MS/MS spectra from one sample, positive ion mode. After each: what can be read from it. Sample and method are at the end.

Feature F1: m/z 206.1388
83.050; I=0.079 C5H7O+ (C4H13NO3 lost) / 88.076; I=0.217 C4H10NO+ (C5H10O3 lost) / 98.061; I=0.103 C5H8NO+ (C4H12O3 lost) / 100.076; I=0.074 C5H10NO+ (C4H10O3 lost) / 111.044; I=0.071 C6H7O2+ (C3H13NO2 lost) / 112.076; I=0.068 C6H10NO+ (C3H10O3 lost) / 113.060; I=0.072 C6H9O2+ (C3H11NO2 lost) / 116.071; I=0.103 C5H10NO2+ (C4H10O2 lost) / 128.071; I=0.143 C6H10NO2+ (C3H10O2 lost) / 132.102; I=0.121 C6H14NO2+ (C3H6O2 lost) / 170.081; I=0.077 / 174.113; I=0.215 C8H16NO3+ (CH4O lost) / 188.128; I=0.114 C9H18NO3+ (H2O lost) / 206.139; I=1.000 C9H20NO4+ precursor
-> Composition C9H20NO4+; not identified further. Elutes at 0.6 min.

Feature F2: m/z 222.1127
88.076; I=0.023 C4H10NO+ (C8H6O2 lost) / 91.055; I=0.093 C7H7+ (C5H9NO3 lost) / 118.086; I=0.022 C5H12NO2+ (C7H4O lost) / 126.055; I=0.031 C6H8NO2+ (C6H8O lost) / 130.087; I=0.034 C6H12NO2+ (C6H4O lost) / 138.055; I=0.049 C7H8NO2+ (C5H8O lost) / 162.092; I=0.037 C10H12NO+ (C2H4O2 lost) / 176.069; I=0.029 / 176.106; I=0.042 / 178.086; I=0.022 C10H12NO2+ (C2H4O lost) / 204.086; I=0.026 / 204.102; I=0.097 C12H14NO2+ (H2O lost) / 204.138; I=0.043 / 222.113; I=1.000 C12H16NO3+ precursor
-> C12H16NO3+; most likely C12H15NO3 as [M+H]+. No structure assigned. Elutes at 0.7 min.

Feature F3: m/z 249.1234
83.050; I=0.024 C5H7O+ (C8H10N2O2 lost) / 85.029; I=0.031 C4H5O2+ (C9H12N2O lost) / 97.029; I=0.028 C5H5O2+ (C8H12N2O lost) / 99.045; I=0.028 C5H7O2+ (C8H10N2O lost) / 111.045; I=0.035 C6H7O2+ (C7H10N2O lost) / 139.039; I=0.025 C7H7O3+ (C6H10N2 lost) / 203.082; I=0.029 C11H11N2O2+ (C2H6O lost) / 203.120; I=0.056 / 205.098; I=0.039 C11H13N2O2+ (C2H4O lost) / 231.078; I=0.066 / 231.113; I=0.283 C13H15N2O2+ (H2O lost) / 231.150; I=0.030 / 232.097; I=0.042 C13H14NO3+ (NH3 lost) / 249.124; I=1.000 C13H17N2O3+ precursor
-> Tentative composition C13H17N2O3+. Elutes at 0.9 min.

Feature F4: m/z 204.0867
84.045; I=0.683 C4H6NO+ (C4H8O4 lost) / 85.029; I=0.059 C4H5O2+ (C4H9NO3 lost) / 96.045; I=0.066 C5H6NO+ (C3H8O4 lost) / 97.029; I=0.046 C5H5O2+ (C3H9NO3 lost) / 98.061; I=0.101 C5H8NO+ (C3H6O4 lost) / 112.112; I=0.037 / 126.055; I=1.000 C6H8NO2+ (C2H6O3 lost) / 127.039; I=0.036 / 138.055; I=0.479 C7H8NO2+ (CH6O3 lost) / 144.066; I=0.222 C6H10NO3+ (C2H4O2 lost) / 158.118; I=0.114 / 168.065; I=0.081 C8H10NO3+ (2 H2O lost) / 186.076; I=0.068 C8H12NO4+ (H2O lost) / 204.085; I=0.083 C8H14NO5+ precursor
-> Composition C8H14NO5+; not identified further. Class: Organooxygen compounds. Elutes at 1.0 min.

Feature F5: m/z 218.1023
84.045; I=0.534 C4H6NO+ (C5H10O4 lost) / 85.029; I=0.479 C4H5O2+ (C5H11NO3 lost) / 96.045; I=0.168 C5H6NO+ (C4H10O4 lost) / 98.061; I=0.360 C5H8NO+ (C4H8O4 lost) / 111.045; I=0.162 C6H7O2+ (C3H9NO3 lost) / 126.055; I=0.831 C6H8NO2+ (C3H8O3 lost) / 138.055; I=1.000 C7H8NO2+ (C2H8O3 lost) / 140.071; I=0.385 C7H10NO2+ (C2H6O3 lost) / 141.055; I=0.145 C7H9O3+ (C2H7NO2 lost) / 144.066; I=0.198 C6H10NO3+ (C3H6O2 lost) / 158.081; I=0.251 C7H12NO3+ (C2H4O2 lost) / 168.066; I=0.217 C8H10NO3+ (CH6O2 lost) / 174.055; I=0.363 / 182.081; I=0.128 C9H12NO3+ (2 H2O lost)
-> Composition C9H16NO5+; not identified further. Elutes at 1.0 min.

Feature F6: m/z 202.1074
83.050; I=0.432 C5H7O+ (C4H9NO3 lost) / 84.045; I=0.528 C4H6NO+ (C5H10O3 lost) / 98.061; I=0.406 C5H8NO+ (C4H8O3 lost) / 110.060; I=0.483 C6H8NO+ (C3H8O3 lost) / 111.044; I=0.573 C6H7O2+ (C3H9NO2 lost) / 124.076; I=0.322 C7H10NO+ (C2H6O3 lost) / 125.060; I=0.365 C7H9O2+ (C2H7NO2 lost) / 128.071; I=1.000 C6H10NO2+ (C3H6O2 lost) / 142.050; I=0.315 C6H8NO3+ (C3H8O lost) / 142.086; I=0.810 C7H12NO2+ (C2H4O2 lost) / 166.123; I=0.958 / 184.097; I=0.382 C9H14NO3+ (H2O lost) / 184.133; I=0.800 / 202.107; I=0.777 C9H16NO4+ precursor
-> Composition C9H16NO4+; not identified further. Elutes at 1.0 min.

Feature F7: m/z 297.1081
122.072; I=0.247 / 233.095; I=0.085 / 235.108; I=0.097 C12H15N2O3+ (CH2O3 lost) / 237.089; I=0.094 / 237.124; I=0.082 / 251.104; I=0.152 C12H15N2O4+ (CH2O2 lost) / 251.140; I=0.064 / 253.119; I=0.067 C12H17N2O4+ (CO2 lost) / 261.088; I=0.119 C13H13N2O4+ (2 H2O lost) / 261.124; I=0.077 / 269.109; I=0.072 / 279.098; I=0.481 C13H15N2O5+ (H2O lost) / 279.135; I=0.203 / 297.108; I=1.000 C13H17N2O6+ precursor
-> Composition C13H17N2O6+; not identified further. Elutes at 1.0 min.
Possible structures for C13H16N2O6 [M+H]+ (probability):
  Cc1ncc(CO)c(C=NC(CCC(=O)O)C(=O)O)c1O 0.14
  not listed 0.86

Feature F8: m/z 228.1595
122.097; I=0.030 C8H12N+ (C4H10O3 lost) / 134.097; I=0.311 C9H12N+ (C3H10O3 lost) / 146.096; I=0.036 C10H12N+ (C2H10O3 lost) / 164.070; I=0.028 / 164.107; I=0.053 C10H14NO+ (C2H8O2 lost) / 168.065; I=0.041 / 168.101; I=0.031 / 168.138; I=0.200 C10H18NO+ (C2H4O2 lost) / 182.081; I=0.043 / 182.116; I=0.035 / 210.072; I=0.055 / 210.109; I=0.045 / 210.148; I=0.086 C12H20NO2+ (H2O lost) / 228.159; I=1.000 C12H22NO3+ precursor
-> Composition C12H22NO3+; not identified further. Elutes at 1.0 min.

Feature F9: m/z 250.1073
98.061; I=0.025 C5H8NO+ (C8H8O3 lost) / 111.045; I=0.038 C6H7O2+ (C7H9NO2 lost) / 126.055; I=0.034 C6H8NO2+ (C7H8O2 lost) / 140.071; I=0.028 C7H10NO2+ (C6H6O2 lost) / 176.071; I=0.021 C10H10NO2+ (C3H6O2 lost) / 188.094; I=0.026 / 190.087; I=0.022 C11H12NO2+ (C2H4O2 lost) / 190.123; I=0.023 / 204.103; I=0.049 C12H14NO2+ (CH2O2 lost) / 218.103; I=0.021 / 232.097; I=0.063 C13H14NO3+ (H2O lost) / 232.116; I=0.041 / 232.135; I=0.031 / 250.108; I=1.000 C13H16NO4+ precursor
-> Composition C13H16NO4+; not identified further. Elutes at 1.0 min.

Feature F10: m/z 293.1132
85.029; I=0.072 C4H5O2+ / 97.029; I=0.040 C5H5O2+ (C9H12N2O3 lost) / 99.044; I=0.041 C5H7O2+ (C9H10N2O3 lost) / 231.029; I=0.056 / 231.113; I=0.059 C13H15N2O2+ (CH2O3 lost) / 247.109; I=0.122 C13H15N2O3+ (CH2O2 lost) / 247.146; I=0.094 / 249.125; I=0.051 C13H17N2O3+ (CO2 lost) / 257.091; I=0.041 / 275.019; I=0.066 / 275.066; I=0.052 / 275.103; I=0.245 C14H15N2O4+ (H2O lost) / 275.139; I=0.166 / 293.114; I=1.000 C14H17N2O5+ precursor
-> Composition C14H17N2O5+; not identified further. Elutes at 1.1 min.

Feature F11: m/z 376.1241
86.097; I=0.343 / 207.066; I=0.296 C11H11O4+ (C4H11NO6 lost) / 249.075; I=0.385 / 267.086; I=0.398 C13H15O6+ (C2H7NO4 lost) / 277.070; I=0.593 C14H13O6+ (CH9NO4 lost) / 295.081; I=0.754 C14H15O7+ (CH7NO3 lost) / 313.091; I=0.719 / 323.076; I=0.849 C15H15O8+ (2 H2O + NH3 lost) / 323.112; I=0.385 / 341.086; I=1.000 C15H17O9+ (H2O + NH3 lost) / 341.123; I=0.296 / 358.099; I=0.367 / 358.141; I=0.676 / 359.095; I=0.362
-> Composition C15H22NO10+; not identified further. Elutes at 1.2 min.

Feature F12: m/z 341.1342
111.044; I=0.304 C6H7O2+ / 189.055; I=0.144 C11H9O3+ (C4H12N2O4 lost) / 203.070; I=0.155 C12H11O3+ (C3H10N2O4 lost) / 277.117; I=0.226 / 281.114; I=0.138 C13H17N2O5+ (C2H4O2 lost) / 295.090; I=0.159 / 295.129; I=0.173 C14H19N2O5+ (CH2O2 lost) / 305.111; I=0.307 / 306.098; I=0.197 C15H16NO6+ (H2O + NH3 lost) / 323.084; I=0.283 / 323.124; I=0.746 C15H19N2O6+ (H2O lost) / 323.161; I=0.138 / 324.107; I=0.315 / 341.134; I=1.000 C15H21N2O7+ precursor
-> Composition C15H21N2O7+; not identified further. Elutes at 1.4 min.

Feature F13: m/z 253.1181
105.070; I=0.048 C8H9+ (C4H8N2O4 lost) / 120.081; I=0.104 C8H10N+ (C4H7NO4 lost) / 161.060; I=0.068 C10H9O2+ (C2H8N2O2 lost) / 165.055; I=0.048 C9H9O3+ (C3H8N2O lost) / 166.087; I=0.049 C9H12NO2+ (C3H5NO2 lost) / 179.071; I=0.046 C10H11O3+ (C2H6N2O lost) / 189.055; I=0.061 C11H9O3+ (CH8N2O lost) / 207.065; I=0.071 C11H11O4+ (CH6N2 lost) / 207.114; I=0.141 C11H15N2O2+ (CH2O2 lost) / 235.072; I=0.073 / 235.109; I=0.240 C12H15N2O3+ (H2O lost) / 235.145; I=0.049 / 236.092; I=0.048 C12H14NO4+ (NH3 lost) / 253.120; I=1.000 C12H17N2O4+ precursor
-> Composition C12H17N2O4+; not identified further. Elutes at 1.4 min.
Possible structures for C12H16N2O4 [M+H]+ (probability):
  3-ethyl-2,5-pyrazinedipropanoic acid, CCc1nc(CCC(=O)O)cnc1CCC(=O)O 0.04
  Ser-phe, NC(CO)C(=O)NC(Cc1ccccc1)C(=O)O 0.04
  H-Phe-Ser-OH, NC(Cc1ccccc1)C(=O)NC(CO)C(=O)O 0.04
  not listed 0.88

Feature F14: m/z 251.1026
105.070; I=0.043 C8H9+ (C4H6N2O4 lost) / 122.072; I=0.037 / 123.080; I=0.041 C8H11O+ (C4H4N2O3 lost) / 135.081; I=0.041 C9H11O+ (C3H4N2O3 lost) / 146.060; I=0.142 C9H8NO+ (C3H7NO3 lost) / 161.108; I=0.040 C10H13N2+ (C2H2O4 lost) / 163.075; I=0.037 C10H11O2+ (C2H4N2O2 lost) / 205.098; I=0.062 C11H13N2O2+ (CH2O2 lost) / 207.113; I=0.048 C11H15N2O2+ (CO2 lost) / 215.081; I=0.047 / 223.156; I=0.063 / 233.093; I=0.327 C12H13N2O3+ (H2O lost) / 233.130; I=0.148 / 251.104; I=1.000 C12H15N2O4+ precursor
-> Composition C12H15N2O4+; not identified further. Elutes at 1.4 min.

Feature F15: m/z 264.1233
95.050; I=0.015 C6H7O+ (C8H11NO3 lost) / 128.071; I=0.020 C6H10NO2+ (C8H8O2 lost) / 146.096; I=0.020 C10H12N+ (C4H6O4 lost) / 169.051; I=0.015 C8H9O4+ (C6H9N lost) / 190.087; I=0.022 C11H12NO2+ (C3H6O2 lost) / 204.102; I=0.026 C12H14NO2+ (C2H4O2 lost) / 218.081; I=0.021 C12H12NO3+ (C2H6O lost) / 218.117; I=0.047 C13H16NO2+ (CH2O2 lost) / 220.134; I=0.023 C13H18NO2+ (CO2 lost) / 246.041; I=0.021 / 246.076; I=0.021 / 246.112; I=0.101 C14H16NO3+ (H2O lost) / 246.151; I=0.019 / 264.124; I=1.000 C14H18NO4+ precursor
-> Composition C14H18NO4+; not identified further. Elutes at 1.5 min.

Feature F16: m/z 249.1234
131.086; I=0.026 C10H11+ (C3H6N2O3 lost) / 147.080; I=0.027 C10H11O+ (C3H6N2O2 lost) / 161.096; I=0.042 C11H13O+ (C2H4N2O2 lost) / 175.075; I=0.032 C11H11O2+ (C2H6N2O lost) / 187.124; I=0.025 C12H15N2+ (CH2O3 lost) / 189.128; I=0.025 / 203.083; I=0.032 C11H11N2O2+ (C2H6O lost) / 203.118; I=0.085 C12H15N2O+ (CH2O2 lost) / 204.103; I=0.035 C12H14NO2+ (CH3NO lost) / 231.042; I=0.026 / 231.080; I=0.084 / 231.113; I=0.346 C13H15N2O2+ (H2O lost) / 231.149; I=0.032 / 249.124; I=1.000 C13H17N2O3+ precursor
-> Composition C13H17N2O3+; not identified further. Elutes at 1.5 min.

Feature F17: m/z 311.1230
86.097; I=0.100 C5H12N+ / 124.076; I=0.098 C7H10NO+ (C7H9NO5 lost) / 136.076; I=0.150 C8H10NO+ (C6H9NO5 lost) / 232.097; I=0.092 C13H14NO3+ (CH5NO3 lost) / 247.106; I=0.128 / 249.122; I=0.082 / 265.118; I=0.235 C13H17N2O4+ (CH2O2 lost) / 275.102; I=0.157 / 276.087; I=0.110 C14H14NO5+ (H2O + NH3 lost) / 293.072; I=0.095 / 293.113; I=0.643 C14H17N2O5+ (H2O lost) / 293.151; I=0.188 / 294.097; I=0.142 C14H16NO6+ (NH3 lost) / 311.124; I=1.000 C14H19N2O6+ precursor
-> Tentative composition C14H19N2O6+. Elutes at 1.7 min.

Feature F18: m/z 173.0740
99.092; I=0.019 / 100.076; I=0.067 C5H10NO+ (C2H3NS lost) / 113.060; I=0.019 / 113.071; I=0.021 / 117.012; I=0.227 C3H5N2OS+ (C4H8 lost) / 127.076; I=0.017 / 127.087; I=0.057 C6H11N2O+ (CH2S lost) / 145.043; I=0.757 C5H9N2OS+ (C2H4 lost) / 173.074; I=1.000 C7H13N2OS+ precursor
-> C7H13N2OS+; most likely C7H12N2OS as [M+H]+. No structure assigned. Elutes at 1.7 min.

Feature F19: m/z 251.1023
88.040; I=0.047 C3H6NO2+ (C9H9NO2 lost) / 121.065; I=0.044 C8H9O+ (C4H6N2O3 lost) / 122.072; I=0.049 / 123.080; I=0.049 C8H11O+ (C4H4N2O3 lost) / 146.060; I=0.212 C9H8NO+ (C3H7NO3 lost) / 205.049; I=0.047 / 205.100; I=0.108 / 205.135; I=0.045 / 215.083; I=0.100 / 223.109; I=0.043 / 223.156; I=0.086 / 233.093; I=0.371 C12H13N2O3+ (H2O lost) / 233.130; I=0.181 / 251.103; I=1.000 C12H15N2O4+ precursor
-> Composition C12H15N2O4+; not identified further. Elutes at 1.8 min.

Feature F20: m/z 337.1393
146.060; I=0.048 C9H8NO+ (C7H13NO5 lost) / 163.076; I=0.040 C10H11O2+ (C6H10N2O4 lost) / 259.107; I=0.043 / 273.123; I=0.058 / 275.139; I=0.053 C15H19N2O3+ (CH2O3 lost) / 277.118; I=0.041 C14H17N2O4+ (C2H4O2 lost) / 291.097; I=0.070 / 291.134; I=0.095 C15H19N2O4+ (CH2O2 lost) / 301.118; I=0.098 / 305.114; I=0.048 C15H17N2O5+ (CH4O lost) / 319.091; I=0.138 / 319.129; I=0.471 C16H19N2O5+ (H2O lost) / 320.115; I=0.040 / 337.140; I=1.000 C16H21N2O6+ precursor
-> C16H21N2O6+; most likely C16H20N2O6 as [M+H]+. No structure assigned. Elutes at 2.0 min.

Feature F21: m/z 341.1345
111.044; I=0.160 C6H7O2+ / 149.060; I=0.150 C9H9O2+ (C6H12N2O5 lost) / 189.092; I=0.204 C12H13O2+ (C3H8N2O5 lost) / 259.099; I=0.161 / 277.111; I=0.236 / 278.101; I=0.239 / 295.128; I=0.257 / 296.114; I=0.150 C14H18NO6+ (CH3NO lost) / 305.113; I=0.297 / 306.098; I=0.153 C15H16NO6+ (H2O + NH3 lost) / 323.082; I=0.152 / 323.124; I=0.694 C15H19N2O6+ (H2O lost) / 324.106; I=0.392 / 341.135; I=1.000 C15H21N2O7+ precursor
-> Composition C15H21N2O7+; not identified further. Elutes at 2.0 min.

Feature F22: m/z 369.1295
173.097; I=0.186 C12H13O+ (C4H8N2O7 lost) / 175.076; I=0.161 C11H11O2+ (C5H10N2O6 lost) / 187.075; I=0.157 C12H11O2+ (C4H10N2O6 lost) / 215.107; I=0.206 C14H15O2+ (C2H6N2O6 lost) / 259.099; I=0.214 / 287.093; I=0.280 / 291.095; I=0.161 C11H17NO8+• / 305.110; I=0.316 / 323.121; I=0.253 / 333.105; I=0.406 / 351.118; I=1.000 C16H19N2O7+ (H2O lost) / 351.157; I=0.241 / 352.102; I=0.307 / 369.128; I=0.841 C16H21N2O8+ precursor
-> Composition C16H21N2O8+; not identified further. Elutes at 2.1 min.

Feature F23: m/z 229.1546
86.097; I=0.639 C5H12N+ (C6H9NO3 lost) / 95.050; I=0.095 C6H7O+ (C5H14N2O2 lost) / 116.071; I=1.000 C5H10NO2+ (C6H11NO lost) / 123.045; I=0.079 C7H7O2+ (C4H14N2O lost) / 137.060; I=0.100 C8H9O2+ (C3H12N2O lost) / 141.102; I=0.063 C7H13N2O+ (C4H8O2 lost) / 151.039; I=0.082 / 165.055; I=0.120 / 169.049; I=0.067 / 183.113; I=0.213 C9H15N2O2+ (C2H6O lost) / 193.050; I=0.068 / 211.058; I=0.088 / 211.112; I=0.074 / 229.154; I=0.603 C11H21N2O3+ precursor
-> C11H21N2O3+; most likely C11H20N2O3 as [M+H]+. No structure assigned. Elutes at 2.2 min.

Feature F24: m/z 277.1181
120.081; I=0.042 C8H10N+ (C6H7NO4 lost) / 161.096; I=0.035 C11H13O+ (C3H4N2O3 lost) / 215.118; I=0.077 C13H15N2O+ (CH2O3 lost) / 231.029; I=0.039 / 231.078; I=0.212 / 231.114; I=0.285 C13H15N2O2+ (CH2O2 lost) / 232.097; I=0.038 C13H14NO3+ (CH3NO lost) / 233.130; I=0.067 C13H17N2O2+ (CO2 lost) / 245.092; I=0.051 C13H13N2O3+ (CH4O lost) / 259.026; I=0.054 / 259.071; I=0.114 / 259.109; I=0.299 C14H15N2O3+ (H2O lost) / 259.143; I=0.059 / 277.119; I=1.000 C14H17N2O4+ precursor
-> Composition C14H17N2O4+; not identified further. Elutes at 2.2 min.
Possible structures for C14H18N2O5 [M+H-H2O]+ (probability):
  Glutamylphenylalanine, NC(CCC(=O)NC(Cc1ccccc1)C(=O)O)C(=O)O 0.14
  4-amino-4-[(1-carboxy-2-phenylethyl)carbamoyl]butanoic acid, NC(CCC(=O)O)C(=O)NC(Cc1ccccc1)C(=O)O 0.05
  not listed 0.81

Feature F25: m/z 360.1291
86.097; I=1.000 / 148.061; I=0.178 / 154.086; I=0.264 C8H12NO2+ / 172.097; I=0.377 C8H14NO3+ (C7H8O6 lost) / 185.165; I=0.684 / 213.160; I=0.283 / 261.077; I=0.197 C14H13O5+ (CH9NO4 lost) / 279.087; I=0.351 C14H15O6+ (CH7NO3 lost) / 297.097; I=0.294 C14H17O7+ (CH5NO2 lost) / 307.081; I=0.317 C15H15O7+ (2 H2O + NH3 lost) / 307.119; I=0.300 / 325.093; I=0.606 C15H17O8+ (H2O + NH3 lost) / 325.128; I=0.226 / 343.101; I=0.261
-> Composition C15H22NO9+; not identified further. Elutes at 2.2 min.

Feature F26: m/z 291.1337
199.113; I=0.033 C14H15O+ (CH4N2O3 lost) / 229.135; I=0.054 / 231.115; I=0.097 / 245.092; I=0.052 C13H13N2O3+ (C2H6O lost) / 245.131; I=0.121 / 246.114; I=0.039 / 247.144; I=0.033 C14H19N2O2+ (CO2 lost) / 255.111; I=0.042 / 259.108; I=0.063 C14H15N2O3+ (CH4O lost) / 273.049; I=0.035 / 273.087; I=0.081 / 273.124; I=0.264 C15H17N2O3+ (H2O lost) / 274.106; I=0.060 / 291.135; I=1.000 C15H19N2O4+ precursor
-> Composition C15H19N2O4+; not identified further. Elutes at 2.8 min.

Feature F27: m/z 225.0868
124.076; I=0.039 C7H10NO+ (C3H3NO3 lost) / 133.076; I=0.059 C8H9N2+ (C2H4O4 lost) / 151.076; I=0.042 C9H11O2+ (CH2N2O2 lost) / 161.071; I=0.293 C9H9N2O+ (CH2O2 + H2O lost) / 161.094; I=0.035 / 164.071; I=0.090 C9H10NO2+ (CH3NO2 lost) / 179.082; I=0.197 C9H11N2O2+ (CH2O2 lost) / 180.089; I=0.054 / 181.076; I=0.074 / 189.067; I=0.041 C10H9N2O2+ (2 H2O lost) / 207.077; I=0.546 C10H11N2O3+ (H2O lost) / 207.115; I=0.084 / 208.060; I=0.040 C10H10NO4+ (NH3 lost) / 225.087; I=1.000 C10H13N2O4+ precursor
-> C10H13N2O4+; most likely C10H12N2O4 as [M+H]+. No structure assigned. Elutes at 3.0 min.

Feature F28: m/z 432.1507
89.060; I=1.000 C4H9O2+ / 133.086; I=0.638 / 305.102; I=0.342 C16H17O6+ (C2H9NO5 lost) / 333.097; I=0.536 C17H17O7+ (CH9NO4 lost) / 333.134; I=0.303 / 351.108; I=0.577 C17H19O8+ (CH7NO3 lost) / 351.145; I=0.252 / 361.090; I=0.241 / 361.129; I=0.402 / 369.116; I=0.443 / 379.098; I=0.651 / 379.147; I=0.319 / 397.108; I=0.587 / 397.152; I=0.251
-> Composition C18H26NO11+; not identified further. Elutes at 3.0 min.

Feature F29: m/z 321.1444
146.060; I=0.124 C9H8NO+ (C7H13NO4 lost) / 173.096; I=0.048 C12H13O+ (C4H8N2O4 lost) / 187.076; I=0.049 C12H11O2+ (C4H10N2O3 lost) / 225.124; I=0.160 C11H17N2O3+ (C5H4O2 lost) / 243.112; I=0.050 / 261.126; I=0.067 / 275.101; I=0.093 / 275.134; I=0.080 / 285.121; I=0.051 / 289.118; I=0.367 C15H17N2O4+ (CH4O lost) / 303.096; I=0.174 / 303.133; I=0.346 / 304.119; I=0.048 C16H18NO5+ (NH3 lost) / 321.145; I=1.000 C16H21N2O5+ precursor
-> Composition C16H21N2O5+; not identified further. Elutes at 3.0 min.

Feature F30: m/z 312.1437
85.029; I=0.169 C4H5O2+ / 135.102; I=0.231 C6H15O3+ (C9H7NO3 lost) / 152.070; I=0.184 C8H10NO2+ (C7H12O4 lost) / 161.096; I=0.238 C11H13O+ (C4H9NO5 lost) / 193.122; I=0.160 C12H17O2+ (C3H5NO4 lost) / 248.128; I=0.354 C14H18NO3+ (CH2O2 + H2O lost) / 266.104; I=0.163 / 266.139; I=0.651 C14H20NO4+ (CH2O2 lost) / 276.089; I=0.179 / 276.124; I=0.241 C15H18NO4+ (2 H2O lost) / 294.098; I=0.461 / 294.135; I=0.407 C15H20NO5+ (H2O lost) / 295.120; I=0.200 / 312.146; I=1.000 C15H22NO6+ precursor
-> C15H22NO6+; most likely C15H21NO6 as [M+H]+. No structure assigned. Elutes at 3.3 min.
Possible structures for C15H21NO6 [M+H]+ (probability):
  Domoic acid, CC(=CC=CC(C)C(=O)O)C1CNC(C(=O)O)C1CC(=O)O 0.19
  not listed 0.81

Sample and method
Source given for the study: environmental samples
MS platform: Q Exactive
Preparation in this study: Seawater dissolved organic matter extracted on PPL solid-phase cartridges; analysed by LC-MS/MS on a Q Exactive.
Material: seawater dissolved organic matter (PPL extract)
Extract: PPL solid phase extraction
Setting: coastal survey (MBHUI)
Study: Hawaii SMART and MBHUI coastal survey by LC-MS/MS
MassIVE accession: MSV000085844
